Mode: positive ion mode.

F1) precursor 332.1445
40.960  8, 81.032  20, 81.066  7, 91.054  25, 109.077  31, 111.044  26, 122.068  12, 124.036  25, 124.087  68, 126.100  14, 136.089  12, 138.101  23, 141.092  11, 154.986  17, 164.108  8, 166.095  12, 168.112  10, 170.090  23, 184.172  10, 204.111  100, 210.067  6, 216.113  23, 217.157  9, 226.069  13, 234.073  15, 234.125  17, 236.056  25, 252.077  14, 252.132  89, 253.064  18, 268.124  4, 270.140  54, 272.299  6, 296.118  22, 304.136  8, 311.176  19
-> C13H22N3O7+; most likely C13H21N3O7 as [M+H]+. No structure assigned. Estimated probability 0.94. Elutes at 2241 s.
Assigned peaks: 81.032 C3H3N3+• | 91.054 C7H7+ | 111.044 C6H7O2+ | 124.087 C6H10N3+ | 136.089 C9H12O+• | 164.108 C10H14NO+ | 168.112 C8H14N3O+ | 216.113 C12H14N3O+ | 234.125 C12H16N3O2+ (CH6O5 lost) | 236.056 C11H10NO5+ (C2H12N2O2 lost)
Possible structures for C13H21N3O7 [M+H]+ (probability): 8% Cn1cnc(CC(NCC(=O)C(O)C(O)C(O)CO)C(=O)O)c1 (in silico) | 4% Cn1cnc(CC(NCC2(O)OC(CO)C(O)C2O)C(=O)O)c1 (in silico) | 88% none of these

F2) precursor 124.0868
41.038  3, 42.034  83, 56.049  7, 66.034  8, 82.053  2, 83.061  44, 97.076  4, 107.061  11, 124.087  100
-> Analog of 2,3,5-Trimethylpyrazine (Cc1cnc(C)c(C)n1); mass difference +0.9952, +N -CH. That gives C6H9N3 ([M+H]+). The scaffold is a hypothesis. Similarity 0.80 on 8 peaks. Elutes at 2246 s.
Assigned peaks: 41.038 C3H5+ (C3H5N3 lost) | 42.034 C2H4N+ (C4H6N2 lost) | 56.049 C3H6N+ (C3H4N2 lost) | 66.034 C4H4N+ (C2H6N2 lost) | 83.061 C4H7N2+ (C2H3N lost) | 97.076 C5H9N2+ (HCN lost) | 107.061 C6H7N2+ (NH3 lost) | 124.087 C6H10N3+ (precursor)

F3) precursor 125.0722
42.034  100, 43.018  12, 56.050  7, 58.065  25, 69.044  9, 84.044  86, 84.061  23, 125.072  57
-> Ion formula C6H9N2O+; adduct and structure open. Estimated probability 0.91. Elutes at 2247 s.
Assigned peaks: 42.034 C2H4N+ (C4H5NO lost) | 43.018 C2H3O+ (C4H6N2 lost) | 56.050 C3H6N+ (C3H3NO lost) | 58.065 C3H8N+ (C3HNO lost) | 69.044 C3H5N2+ (C3H4O lost) | 84.044 C4H6NO+ (C2H3N lost) | 125.072 C6H9N2O+ (precursor)

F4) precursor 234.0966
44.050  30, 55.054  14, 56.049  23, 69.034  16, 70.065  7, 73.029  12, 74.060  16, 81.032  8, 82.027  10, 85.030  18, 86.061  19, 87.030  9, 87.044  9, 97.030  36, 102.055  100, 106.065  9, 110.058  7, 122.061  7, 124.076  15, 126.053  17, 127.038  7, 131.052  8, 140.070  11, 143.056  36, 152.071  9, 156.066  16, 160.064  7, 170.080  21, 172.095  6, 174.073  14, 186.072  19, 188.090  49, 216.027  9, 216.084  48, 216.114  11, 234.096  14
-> Ion formula C9H16NO6+; adduct and structure open. Estimated probability 0.99. Elutes at 2248 s.
Assigned peaks: 44.050 C2H6N+ | 55.054 C4H7+ | 56.049 C3H6N+ | 69.034 C4H5O+ | 70.065 C4H8N+ | 73.029 C3H5O2+ | 74.060 C3H8NO+ | 86.061 C4H8NO+ | 87.044 C4H7O2+ | 102.055 C4H8NO2+ | 106.065 C7H8N+ | 124.076 C7H10NO+ | 127.038 C6H7O3+ | 140.070 C7H10NO2+ (C2H6O4 lost) | 152.071 C8H10NO2+ (CH6O4 lost) | 156.066 C7H10NO3+ (C2H6O3 lost) | 170.080 C8H12NO3+ (CH2O2 + H2O lost) | 234.096 C9H16NO6+ (precursor)

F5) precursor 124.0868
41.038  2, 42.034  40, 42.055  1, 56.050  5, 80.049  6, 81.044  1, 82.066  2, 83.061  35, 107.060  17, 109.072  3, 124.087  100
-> Level 3: related to the [M+H]+ ion of 2,3,5-Trimethylpyrazine, Cc1cnc(C)c(C)n1, with +N -CH (+0.9952 Da). Formula C6H9N3, [M+H]+. The formula is firmer than the structure. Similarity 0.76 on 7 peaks. Elutes at 2249 s.
Assigned peaks: 41.038 C3H5+ (C3H5N3 lost) | 42.034 C2H4N+ (C4H6N2 lost) | 80.049 C5H6N+ (CH4N2 lost) | 81.044 C4H5N2+ (C2H5N lost) | 82.066 C5H8N+ (CH2N2 lost) | 83.061 C4H7N2+ (C2H3N lost) | 107.060 C6H7N2+ (NH3 lost) | 124.087 C6H10N3+ (precursor)

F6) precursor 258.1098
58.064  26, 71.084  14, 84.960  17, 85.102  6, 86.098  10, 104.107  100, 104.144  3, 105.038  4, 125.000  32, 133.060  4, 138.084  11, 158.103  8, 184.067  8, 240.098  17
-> Ion formula C8H21NO6P+; adduct and structure open. Estimated probability 0.98. Elutes at 2254 s.
Assigned peaks: 85.102 C6H13+ | 104.107 C5H14NO+ | 125.000 C2H6O4P+ | 240.098 C8H19NO5P+ (H2O lost)

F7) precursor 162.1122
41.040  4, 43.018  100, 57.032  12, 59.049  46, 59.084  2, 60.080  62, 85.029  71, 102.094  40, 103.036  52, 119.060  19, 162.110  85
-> [M]+, C7H16NO3, C[N+](C)(C)CC(O)CC(=O)O, Carnitine [level 2]. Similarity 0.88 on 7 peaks. Elutes at 2263 s.
Assigned peaks: 43.018 C2H3O+ | 60.080 C3H10N+ protonated trimethylamine | 85.029 C4H5O2+ acylcarnitine marker

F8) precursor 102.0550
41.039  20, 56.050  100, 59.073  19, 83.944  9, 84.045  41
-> C4H8NO2+; most likely C4H7NO2 as [M+H]+. No structure assigned. Estimated probability 0.95. Elutes at 2273 s.
Assigned peaks: 41.039 C3H5+ (CH3NO2 lost) | 56.050 C3H6N+ (CH2O2 lost) | 84.045 C4H6NO+ (H2O lost)

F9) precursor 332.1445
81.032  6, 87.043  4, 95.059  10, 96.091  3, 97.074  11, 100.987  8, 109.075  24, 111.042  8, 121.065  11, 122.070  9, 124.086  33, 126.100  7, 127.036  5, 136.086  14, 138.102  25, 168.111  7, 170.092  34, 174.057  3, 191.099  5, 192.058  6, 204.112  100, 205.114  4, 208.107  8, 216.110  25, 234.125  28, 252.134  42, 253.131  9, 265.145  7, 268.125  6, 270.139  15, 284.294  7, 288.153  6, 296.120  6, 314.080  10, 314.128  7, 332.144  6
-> C13H22N3O7+; most likely C13H21N3O7 as [M+H]+. No structure assigned. Estimated probability 0.97. Elutes at 2274 s.
Assigned peaks: 100.987 C3HO4+ | 109.075 C6H9N2+ | 121.065 C8H9O+ | 124.086 C6H10N3+ | 136.086 C7H10N3+ | 138.102 C7H12N3+ | 170.092 C7H12N3O2+ | 204.112 C11H14N3O+ | 208.107 C10H14N3O2+ | 234.125 C12H16N3O2+ (CH6O5 lost) | 252.134 C12H18N3O3+ (CH4O4 lost) | 332.144 C13H22N3O7+ (precursor)
Possible structures for C13H21N3O7 [M+H]+ (probability): 8% Cn1cnc(CC(NCC(=O)C(O)C(O)C(O)CO)C(=O)O)c1 (in silico) | 4% Cn1cnc(CC(NCC2(O)OC(CO)C(O)C2O)C(=O)O)c1 (in silico) | 88% none of these

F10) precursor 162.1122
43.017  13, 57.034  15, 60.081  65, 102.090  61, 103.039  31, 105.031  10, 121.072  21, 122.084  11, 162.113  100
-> Ion formula C7H16NO3+; adduct and structure open. Class: Organonitrogen compounds. Estimated probability 1.00. Elutes at 2275 s.
Assigned peaks: 43.017 C2H3O+ | 57.034 C3H5O+ | 60.081 C3H10N+ | 102.090 C5H12NO+ (C2H4O2 lost) | 103.039 C4H7O3+ (C3H9N lost) | 162.113 C7H16NO3+ (precursor)

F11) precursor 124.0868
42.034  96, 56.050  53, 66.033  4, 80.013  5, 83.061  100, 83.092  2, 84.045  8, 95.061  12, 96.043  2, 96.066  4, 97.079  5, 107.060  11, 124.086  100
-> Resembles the [M+H]+ spectrum of 2,3,5-Trimethylpyrazine (Cc1cnc(C)c(C)n1, m/z 123.0917); the precursor differs by +N -CH. So [M+H]+ of C6H9N3. Treat the relationship as a lead only. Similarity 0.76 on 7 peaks. Elutes at 2282 s.
Assigned peaks: 42.034 C2H4N+ (C4H6N2 lost) | 56.050 C3H6N+ (C3H4N2 lost) | 66.033 C4H4N+ (C2H6N2 lost) | 83.061 C4H7N2+ (C2H3N lost) | 95.061 C5H7N2+ (CH3N lost) | 107.060 C6H7N2+ (NH3 lost) | 124.086 C6H10N3+ (precursor)

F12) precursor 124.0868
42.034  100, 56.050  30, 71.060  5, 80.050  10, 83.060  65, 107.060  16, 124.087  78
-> Ion formula C6H10N3+; adduct and structure open. Estimated probability 1.00. Elutes at 2283 s.
Assigned peaks: 42.034 C2H4N+ (C4H6N2 lost) | 56.050 C3H6N+ (C3H4N2 lost) | 71.060 C3H7N2+ (C3H3N lost) | 80.050 C5H6N+ (CH4N2 lost) | 83.060 C4H7N2+ (C2H3N lost) | 107.060 C6H7N2+ (NH3 lost) | 124.087 C6H10N3+ (precursor)

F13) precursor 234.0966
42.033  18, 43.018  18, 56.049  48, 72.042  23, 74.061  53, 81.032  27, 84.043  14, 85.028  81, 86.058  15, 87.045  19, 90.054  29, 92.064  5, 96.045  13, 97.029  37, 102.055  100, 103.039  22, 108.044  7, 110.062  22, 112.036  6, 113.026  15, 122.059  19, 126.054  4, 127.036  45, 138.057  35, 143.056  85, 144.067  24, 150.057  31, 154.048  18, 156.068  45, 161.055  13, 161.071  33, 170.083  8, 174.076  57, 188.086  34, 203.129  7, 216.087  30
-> Ion formula C9H16NO6+; adduct and structure open. Estimated probability 0.98. Elutes at 2284 s.
Assigned peaks: 42.033 C2H4N+ | 43.018 C2H3O+ | 56.049 C3H6N+ | 74.061 C3H8NO+ | 85.028 C4H5O2+ | 87.045 C4H7O2+ | 90.054 C3H8NO2+ | 97.029 C5H5O2+ | 102.055 C4H8NO2+ | 103.039 C4H7O3+ | 108.044 C6H6NO+ | 126.054 C6H8NO2+ | 174.076 C7H12NO4+ (C2H4O2 lost) | 216.087 C9H14NO5+ (H2O lost)
Possible structures for C9H15NO6 [M+H]+ (probability): 12% 3-[bis(2-carboxyethyl)amino]propanoic acid, O=C(O)CCN(CCC(=O)O)CCC(=O)O | 88% none of these

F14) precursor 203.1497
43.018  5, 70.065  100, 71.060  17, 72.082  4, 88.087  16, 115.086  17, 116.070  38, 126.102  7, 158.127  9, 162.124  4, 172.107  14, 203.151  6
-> C8H18N4O2, seen as [M+H]+. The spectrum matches Symmetric dimethylarginine, CN=C(NC)NCCCC(N)C(=O)O (MSI level 2). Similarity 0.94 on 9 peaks. Elutes at 2286 s.
Assigned peaks: 70.065 C4H8N+ | 71.060 C3H7N2+ | 88.087 C3H10N3+ | 115.086 C5H11N2O+ (C3H8N2O lost) | 116.070 C5H10NO2+ (C3H9N3 lost) | 126.102 C6H12N3+ (C2H7NO2 lost) | 203.151 C8H19N4O2+ (precursor)

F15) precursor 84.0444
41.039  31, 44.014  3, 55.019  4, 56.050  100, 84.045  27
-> Ion formula C4H6NO+; adduct and structure open. Estimated probability 1.00. Elutes at 2287 s.
Assigned peaks: 41.039 C3H5+ (HNCO lost) | 56.050 C3H6N+ (CO lost) | 84.045 C4H6NO+ (precursor)

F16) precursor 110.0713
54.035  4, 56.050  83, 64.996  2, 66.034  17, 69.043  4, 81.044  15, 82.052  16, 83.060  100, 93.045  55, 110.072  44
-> Ion formula C5H8N3+; adduct and structure open. May be an in-source fragment. Estimated probability 1.00. Elutes at 2293 s.
Assigned peaks: 54.035 C3H4N+ (C2H4N2 lost) | 56.050 C3H6N+ (C2H2N2 lost) | 66.034 C4H4N+ (CH4N2 lost) | 81.044 C4H5N2+ (CH3N lost) | 83.060 C4H7N2+ (HCN lost) | 93.045 C5H5N2+ (NH3 lost) | 110.072 C5H8N3+ (precursor)

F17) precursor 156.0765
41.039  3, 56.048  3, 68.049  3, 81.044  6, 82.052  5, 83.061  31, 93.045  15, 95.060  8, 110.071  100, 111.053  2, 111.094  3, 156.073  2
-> Level 2: histidine | C6H9N3O2 | [M+H]+ | NC(Cc1c[nH]cn1)C(=O)O Stereochemistry is not determined. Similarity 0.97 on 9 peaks. Elutes at 2295 s.
Assigned peaks: 68.049 C4H6N+ (C2H4N2O2 lost) | 83.061 C4H7N2+ (C2H3NO2 lost) | 93.045 C5H5N2+ (CH5NO2 lost) | 95.060 C5H7N2+ (CH3NO2 lost) | 110.071 C5H8N3+ histidine immonium

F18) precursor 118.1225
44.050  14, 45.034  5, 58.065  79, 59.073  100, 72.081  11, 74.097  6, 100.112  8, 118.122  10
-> Ion formula C6H16NO+; adduct and structure open. Class: Organonitrogen compounds. Estimated probability 1.00. Elutes at 2297 s.
Assigned peaks: 44.050 C2H6N+ (C4H10O lost) | 45.034 C2H5O+ (C4H11N lost) | 58.065 C3H8N+ (C3H8O lost) | 72.081 C4H10N+ (C2H6O lost) | 74.097 C4H12N+ (C2H4O lost) | 100.112 C6H14N+ (H2O lost) | 118.122 C6H16NO+ (precursor)

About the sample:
Sample origin: Homo sapiens
Instrument: 6545 Q-TOF LC/MS
Run details: dose: 5 uL injection
Data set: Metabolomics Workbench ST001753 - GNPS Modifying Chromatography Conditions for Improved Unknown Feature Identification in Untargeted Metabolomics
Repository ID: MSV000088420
